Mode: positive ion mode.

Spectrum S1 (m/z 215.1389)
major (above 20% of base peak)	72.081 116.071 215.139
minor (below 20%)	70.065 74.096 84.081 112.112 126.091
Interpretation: [M+H]+ of Valylproline (C10H18N2O3); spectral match. CC(C)C(N)C(=O)N1CCCC1C(=O)O A positional isomer or stereoisomer could give the same spectrum. Retention 7.1 min.
Peaks: m/z 70.065 C4H8N+ pyrrolinium (proline/pyrrolidine immonium); m/z 72.081 C4H10N+ valine immonium; m/z 84.081 C5H10N+; m/z 116.071 C5H10NO2+ from *N1CCCC1C(=O)O; m/z 215.139 precursor

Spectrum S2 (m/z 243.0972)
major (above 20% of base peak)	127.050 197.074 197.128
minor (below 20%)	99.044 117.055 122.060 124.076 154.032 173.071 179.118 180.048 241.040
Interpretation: C10H15N2O5+; most likely C10H14N2O5 as [M+H]+. No structure assigned. Retention 7.3 min.
Peaks: m/z 99.044 C5H7O2+; m/z 117.055 C5H9O3+; m/z 122.060 C7H8NO+; m/z 124.076 C7H10NO+; m/z 127.050 C5H7N2O2+
Chance of each structure for C10H14N2O5 [M+H]+: Thymidine, Cc1cn(C2CC(O)C(CO)O2)c(=O)[nH]c1=O: 0.26; Cc1cn(C2CC(O)C(O)CO2)c(=O)[nH]c1=O: 0.04; Cc1cn(C2COC(CO)C2O)c(=O)[nH]c1=O: 0.04; not listed: 0.66

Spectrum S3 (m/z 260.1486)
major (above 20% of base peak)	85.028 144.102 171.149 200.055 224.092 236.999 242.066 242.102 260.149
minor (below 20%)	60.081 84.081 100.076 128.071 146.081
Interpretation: acylcarnitine; CAR 5:1;O; C12H21NO5; [M+H]+. The places of the oxygens and of any double bond are not determined. Retention 7.2 min.
Peaks: m/z 60.081 C3H10N+; m/z 84.081 C5H10N+; m/z 85.028 C4H5O2+; m/z 100.076 C5H10NO+; m/z 128.071 C6H10NO2+; m/z 144.102 C7H14NO2+; m/z 146.081 C6H12NO3+; m/z 260.149 precursor

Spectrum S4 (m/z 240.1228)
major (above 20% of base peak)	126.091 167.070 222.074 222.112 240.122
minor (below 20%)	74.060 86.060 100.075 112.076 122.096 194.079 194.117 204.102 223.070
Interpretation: Composition C12H18NO4+; not identified further. Retention 7.1 min.
Peaks: m/z 74.060 C3H8NO+; m/z 86.060 C4H8NO+; m/z 100.075 C5H10NO+; m/z 112.076 C6H10NO+; m/z 122.096 C8H12N+; m/z 126.091 C7H12NO+; m/z 167.070 C9H11O3+; m/z 194.117 C11H16NO2+; m/z 204.102 C12H14NO2+; m/z 222.112 C12H16NO3+; m/z 240.122 precursor

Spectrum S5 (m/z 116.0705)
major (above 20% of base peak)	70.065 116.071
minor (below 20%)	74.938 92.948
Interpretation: Composition C5H10NO2+; not identified further. Likely class: Carboxylic acids and derivatives. Possibly formed in the source. Retention 7.2 min.
Peaks: m/z 70.065 C4H8N+; m/z 116.071 precursor

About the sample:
Sample origin: Homo sapiens
Sample: material: meconium; method: LC-MS/MS positive, data-dependent MS2 setting IE1
Data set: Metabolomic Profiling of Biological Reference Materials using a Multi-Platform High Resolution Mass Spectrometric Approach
Keywords: Metabolomics, Biofluid
